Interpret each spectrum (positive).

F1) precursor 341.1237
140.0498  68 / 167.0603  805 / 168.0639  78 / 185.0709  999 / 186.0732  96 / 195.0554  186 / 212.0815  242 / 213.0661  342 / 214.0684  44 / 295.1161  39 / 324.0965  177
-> Likely formula C17H16N4O4 ([M+H]+, ion C17H17N4O4+). It comes off at 4.2 min.
Annotated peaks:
- 140.0498 C10H6N+
- 167.0603 C11H7N2+
- 185.0709 C11H9N2O+
- 195.0554 C12H7N2O+
- 212.0815 C12H10N3O+
- 213.0661 C12H9N2O2+
- 324.0965 C17H14N3O4+
Candidates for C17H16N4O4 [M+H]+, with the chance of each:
- NC(=O)CCC(NC(=O)c1cc2c(cn1)[nH]c1ccccc12)C(=O)O 19%
- NC(=O)CCC(NC(=O)c1nccc2c1[nH]c1ccccc12)C(=O)O (in silico) 6%
- none of these 75%

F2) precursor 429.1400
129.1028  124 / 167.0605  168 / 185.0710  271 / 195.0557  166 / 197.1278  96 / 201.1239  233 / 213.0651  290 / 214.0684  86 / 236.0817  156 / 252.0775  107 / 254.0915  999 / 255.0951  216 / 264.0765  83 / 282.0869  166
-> Likely formula C20H20N4O7 ([M+H]+, ion C20H21N4O7+). Likely class: Carboxylic acids and derivatives. It comes off at 4.2 min.
Annotated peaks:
- 129.1028 C6H13N2O+
- 167.0605 C11H7N2+
- 185.0710 C11H9N2O+
- 195.0557 C12H7N2O+
- 213.0651 C12H9N2O2+
- 236.0817 C14H10N3O+
- 252.0775 C14H10N3O2+
- 254.0915 C14H12N3O2+
- 264.0765 C15H10N3O2+
- 282.0869 C15H12N3O3+
Candidates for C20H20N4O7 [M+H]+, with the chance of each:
- O=C(O)CCC(NC(=O)C(CO)NC(=O)c1cc2c(cn1)[nH]c1ccccc12)C(=O)O (in silico) 22%
- none of these 78%

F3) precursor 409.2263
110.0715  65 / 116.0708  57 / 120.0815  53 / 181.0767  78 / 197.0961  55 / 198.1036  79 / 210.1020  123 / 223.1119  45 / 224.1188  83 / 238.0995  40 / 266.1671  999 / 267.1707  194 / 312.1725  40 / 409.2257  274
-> Unknown. It comes off at 4.3 min.

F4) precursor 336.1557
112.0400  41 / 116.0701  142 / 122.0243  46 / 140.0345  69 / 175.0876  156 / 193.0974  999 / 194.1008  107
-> Likely formula C16H21N3O5 ([M+H]+, ion C16H22N3O5+). Likely class: Carboxylic acids and derivatives. It comes off at 4.4 min.
Annotated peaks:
- 112.0400 C5H6NO2+
- 116.0701 C5H10NO2+
- 122.0243 C6H4NO2+
- 140.0345 C6H6NO3+
- 175.0876 C10H11N2O+
- 193.0974 C10H13N2O2+

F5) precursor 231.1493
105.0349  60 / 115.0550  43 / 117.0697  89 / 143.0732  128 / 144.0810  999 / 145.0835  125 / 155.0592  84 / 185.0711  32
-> Likely formula C14H18N2O ([M+H]+, ion C14H19N2O+). Likely class: Indoles and derivatives. It comes off at 4.5 min.
Annotated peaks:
- 105.0349 C7H5O+
- 115.0550 C9H7+
- 117.0697 C9H9+
- 144.0810 C10H10N+
Candidates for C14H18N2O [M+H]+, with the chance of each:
- N-[2-(1H-indol-3-yl)ethyl]-2-methylpropanamide, CC(C)C(=O)NCCc1c[nH]c2ccccc12 7%
- tryptamine-C4:0, CCCC(=O)NCCc1c[nH]c2ccccc12 6%
- none of these 87%

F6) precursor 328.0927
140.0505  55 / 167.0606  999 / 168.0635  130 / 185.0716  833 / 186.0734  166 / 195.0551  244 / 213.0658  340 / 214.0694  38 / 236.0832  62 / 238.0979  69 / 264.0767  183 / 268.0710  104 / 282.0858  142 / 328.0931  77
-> Likely formula C16H13N3O5 ([M+H]+, ion C16H14N3O5+). Likely class: Carboxylic acids and derivatives. It comes off at 4.5 min.
Annotated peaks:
- 140.0505 C10H6N+
- 167.0606 C11H7N2+
- 185.0716 C11H9N2O+
- 195.0551 C12H7N2O+
- 213.0658 C12H9N2O2+
- 236.0832 C14H10N3O+
- 238.0979 C14H12N3O+
- 264.0767 C15H10N3O2+
- 268.0710 C14H10N3O3+
- 282.0858 C15H12N3O3+
- 328.0931 C16H14N3O5+ precursor
Candidates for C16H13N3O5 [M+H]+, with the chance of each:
- O=C(O)CC(NC(=O)c1nccc2c1[nH]c1ccccc12)C(=O)O (in silico) 14%
- O=C(O)CC(NC(=O)c1cc2c(cn1)[nH]c1ccccc12)C(=O)O (in silico) 7%
- none of these 79%

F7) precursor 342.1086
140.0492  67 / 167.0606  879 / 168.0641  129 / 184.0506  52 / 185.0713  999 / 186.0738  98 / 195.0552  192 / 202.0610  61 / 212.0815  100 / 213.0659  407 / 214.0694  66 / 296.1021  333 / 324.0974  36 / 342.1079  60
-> Likely formula C17H15N3O5 ([M+H]+, ion C17H16N3O5+). Likely class: Carboxylic acids and derivatives. It comes off at 4.5 min.
Annotated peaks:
- 140.0492 C10H6N+
- 167.0606 C11H7N2+
- 184.0506 C10H6N3O+
- 185.0713 C11H9N2O+
- 195.0552 C12H7N2O+
- 202.0610 C10H8N3O2+
- 212.0815 C12H10N3O+
- 213.0659 C12H9N2O2+
- 296.1021 C16H14N3O3+
- 342.1079 C17H16N3O5+ precursor
Candidates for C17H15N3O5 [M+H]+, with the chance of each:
- O=C(O)CCC(NC(=O)c1cc2c(cn1)[nH]c1ccccc12)C(=O)O (in silico) 12%
- O=C(O)CCC(NC(=O)c1nccc2c1[nH]c1ccccc12)C(=O)O (in silico) 8%
- none of these 80%

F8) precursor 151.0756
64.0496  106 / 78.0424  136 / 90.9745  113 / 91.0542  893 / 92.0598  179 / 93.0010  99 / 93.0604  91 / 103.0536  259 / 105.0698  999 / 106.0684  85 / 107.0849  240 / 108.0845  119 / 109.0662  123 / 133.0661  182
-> Likely formula C9H10O2 ([M+H]+, ion C9H11O2+). Likely class: Benzene and substituted derivatives. It comes off at 4.6 min.
Annotated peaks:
- 91.0542 C7H7+
- 103.0536 C8H7+
- 105.0698 C8H9+
- 107.0849 C8H11+
- 109.0662 C7H9O+
- 133.0661 C9H9O+
Candidates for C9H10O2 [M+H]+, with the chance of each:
- 3,5-dimethylbenzoic acid, Cc1cc(C)cc(C(=O)O)c1 12%
- 3,4-Dimethylbenzoic acid, Cc1ccc(C(=O)O)cc1C 5%
- 2,4-dimethylbenzoic acid, Cc1ccc(C(=O)O)c(C)c1 4%
- none of these 79%

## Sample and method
Source given for the study: environmental samples
Mass spectrometer: maXis
Preparation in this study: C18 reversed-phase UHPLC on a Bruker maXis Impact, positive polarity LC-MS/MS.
Material: bacterial isolate
Setting: cave
Title: Cave Bacteria Metabolic Profiling
